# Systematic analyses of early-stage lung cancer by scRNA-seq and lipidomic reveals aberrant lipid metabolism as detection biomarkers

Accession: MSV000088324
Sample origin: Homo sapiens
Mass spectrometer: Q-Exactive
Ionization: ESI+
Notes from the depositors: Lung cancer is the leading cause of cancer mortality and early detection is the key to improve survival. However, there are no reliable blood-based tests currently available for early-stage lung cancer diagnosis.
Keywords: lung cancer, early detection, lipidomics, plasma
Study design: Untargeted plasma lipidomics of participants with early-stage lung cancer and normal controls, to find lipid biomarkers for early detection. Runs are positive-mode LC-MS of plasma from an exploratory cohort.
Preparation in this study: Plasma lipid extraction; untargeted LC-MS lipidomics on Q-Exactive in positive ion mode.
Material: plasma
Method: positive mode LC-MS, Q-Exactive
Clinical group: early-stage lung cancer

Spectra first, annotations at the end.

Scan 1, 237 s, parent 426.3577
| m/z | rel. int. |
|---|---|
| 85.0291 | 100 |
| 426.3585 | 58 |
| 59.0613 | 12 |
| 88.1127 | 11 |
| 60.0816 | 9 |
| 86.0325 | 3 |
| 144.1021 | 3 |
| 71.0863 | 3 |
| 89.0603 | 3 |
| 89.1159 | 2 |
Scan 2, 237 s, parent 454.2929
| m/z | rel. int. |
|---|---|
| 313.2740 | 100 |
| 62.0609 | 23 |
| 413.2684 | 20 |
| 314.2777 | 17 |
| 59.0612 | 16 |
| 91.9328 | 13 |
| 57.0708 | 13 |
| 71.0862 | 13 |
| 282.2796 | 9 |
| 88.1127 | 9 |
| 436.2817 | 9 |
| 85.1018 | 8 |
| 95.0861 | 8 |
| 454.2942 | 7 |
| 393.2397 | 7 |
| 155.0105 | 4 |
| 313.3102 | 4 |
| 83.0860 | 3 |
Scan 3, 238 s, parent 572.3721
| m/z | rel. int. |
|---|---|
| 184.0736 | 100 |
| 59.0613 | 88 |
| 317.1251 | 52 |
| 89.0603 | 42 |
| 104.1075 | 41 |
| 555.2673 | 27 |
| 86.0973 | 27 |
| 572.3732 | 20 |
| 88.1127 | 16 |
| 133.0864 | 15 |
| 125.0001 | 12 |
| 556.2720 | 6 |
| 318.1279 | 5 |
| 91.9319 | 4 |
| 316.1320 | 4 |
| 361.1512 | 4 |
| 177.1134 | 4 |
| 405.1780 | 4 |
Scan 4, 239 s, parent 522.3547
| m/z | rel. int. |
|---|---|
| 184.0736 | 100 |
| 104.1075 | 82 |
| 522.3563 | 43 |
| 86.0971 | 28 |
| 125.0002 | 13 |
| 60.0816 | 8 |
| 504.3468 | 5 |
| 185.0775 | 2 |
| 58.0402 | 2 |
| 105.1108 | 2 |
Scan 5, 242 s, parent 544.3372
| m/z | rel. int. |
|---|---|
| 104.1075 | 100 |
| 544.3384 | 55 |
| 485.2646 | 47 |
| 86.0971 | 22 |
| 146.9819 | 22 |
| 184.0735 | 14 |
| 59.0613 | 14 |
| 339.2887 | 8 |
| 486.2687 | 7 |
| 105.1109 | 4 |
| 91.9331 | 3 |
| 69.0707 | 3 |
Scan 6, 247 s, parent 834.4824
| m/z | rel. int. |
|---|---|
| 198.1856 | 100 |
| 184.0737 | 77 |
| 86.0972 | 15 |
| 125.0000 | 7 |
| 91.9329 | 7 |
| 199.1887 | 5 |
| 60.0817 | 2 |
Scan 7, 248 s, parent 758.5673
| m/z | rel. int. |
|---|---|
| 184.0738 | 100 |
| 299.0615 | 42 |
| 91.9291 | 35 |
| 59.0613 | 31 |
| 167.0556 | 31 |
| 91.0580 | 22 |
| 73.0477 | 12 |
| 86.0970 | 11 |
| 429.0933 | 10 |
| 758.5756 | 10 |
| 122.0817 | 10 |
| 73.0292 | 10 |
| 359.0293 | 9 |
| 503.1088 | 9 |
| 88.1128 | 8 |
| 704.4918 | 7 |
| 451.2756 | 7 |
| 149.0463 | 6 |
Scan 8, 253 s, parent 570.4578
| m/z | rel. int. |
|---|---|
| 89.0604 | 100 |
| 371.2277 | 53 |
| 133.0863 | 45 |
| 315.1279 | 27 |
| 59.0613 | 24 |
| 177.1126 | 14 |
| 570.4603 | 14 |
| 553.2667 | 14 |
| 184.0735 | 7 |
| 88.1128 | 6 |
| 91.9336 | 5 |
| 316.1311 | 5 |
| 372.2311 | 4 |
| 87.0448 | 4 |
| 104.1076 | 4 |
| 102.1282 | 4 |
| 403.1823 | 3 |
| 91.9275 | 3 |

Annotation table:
1 (426.3577): The ion is C25H48NO4+. Likely class: Fatty Acyls. Estimated probability 1.00.
Peaks:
- m/z 426.3585 C25H48NO4+ precursor
- m/z 88.1127 C5H14N+
- m/z 85.0291 C4H5O2+
- m/z 60.0816 C3H10N+
2 (454.2929): [M+H]+ of LPE 16:0, C21H44NO7P (rule-based lipid annotation). Branching and the place of the chain on the backbone are not determined.
Peaks:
- m/z 454.2942 C21H45NO7P+ precursor
- m/z 436.2817 C21H43NO6P+
- m/z 413.2684 C19H42O7P+
- m/z 393.2397 C19H38O6P+
- m/z 313.2740 C19H37O3+
- m/z 282.2796 C18H36NO+
- m/z 95.0861 C7H11+
- m/z 88.1127 C5H14N+
- m/z 85.1018 C6H13+
- m/z 71.0862 C5H11+
- m/z 62.0609 C2H8NO+
- m/z 57.0708 C4H9+
3 (572.3721): LPC 22:4, C30H54NO7P, [M+H]+; lysophosphatidylcholine by its class-specific fragments.
Peaks:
- m/z 572.3732 C30H55NO7P+ precursor
- m/z 316.1320 C14H23NO5P+
- m/z 184.0736 C5H15NO4P+
- m/z 125.0001 C2H6O4P+
- m/z 104.1075 C5H14NO+
- m/z 88.1127 C5H14N+
- m/z 86.0973 C5H12N+
4 (522.3547): [M+H]+ of LPC 18:1, C26H52NO7P (rule-based lipid annotation). Double-bond position and branching are not determined.
Peaks:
- m/z 522.3563 C26H53NO7P+ precursor
- m/z 504.3468 C26H51NO6P+
- m/z 184.0736 C5H15NO4P+
- m/z 125.0002 C2H6O4P+
- m/z 104.1075 C5H14NO+
- m/z 86.0971 C5H12N+
- m/z 60.0816 C3H10N+
5 (544.3372): C26H52NO7P, seen as [M+Na]+: LPC 18:1. Double-bond position and branching are not determined. (lysophosphatidylcholine).
Peaks:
- m/z 544.3384 C26H52NNaO7P+ precursor
- m/z 485.2646 C23H43NaO7P+
- m/z 146.9819 C2H5NaO4P+
- m/z 104.1075 C5H14NO+
- m/z 86.0971 C5H12N+
6 (834.4824): Unknown.
7 (758.5673): Fragments are those of a phosphatidylcholine. Mass fits PC 34:2, C42H80NO8P, as [M+H]+.
Peaks:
- m/z 758.5756 C42H81NO8P+ precursor
- m/z 184.0738 C5H15NO4P+
- m/z 149.0463 C5H9O5+
- m/z 122.0817 C4H12NO3+
- m/z 88.1128 C5H14N+
- m/z 86.0970 C5H12N+
- m/z 73.0292 C3H5O2+
8 (570.4578): C29H64NO9+; most likely C29H60O9 as [M+NH4]+. No structure assigned. Likely class: Organooxygen compounds.
Peaks:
- m/z 570.4603 C29H64NO9+ precursor
- m/z 371.2277 C16H35O9+
- m/z 177.1126 C8H17O4+
- m/z 133.0863 C6H13O3+
- m/z 89.0604 C4H9O2+
- m/z 87.0448 C4H7O2+
Ranked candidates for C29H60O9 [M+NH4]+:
- CCCCCCCCCCCC(C)OCCOCCOCCOCCOCCOCCOCCOCCO (26%)
- CCCCCCCCCCCCCOCCOCCOCCOCCOCCOCCOCCOCCO (14%)
- CCCCCCCCCCC(CC)OCCOCCOCCOCCOCCOCCOCCOCCO (in silico) (4%)
- CCCCCCC(CCCCCC)OCCOCCOCCOCCOCCOCCOCCOCCO (in silico) (3%)
- not listed (53%)
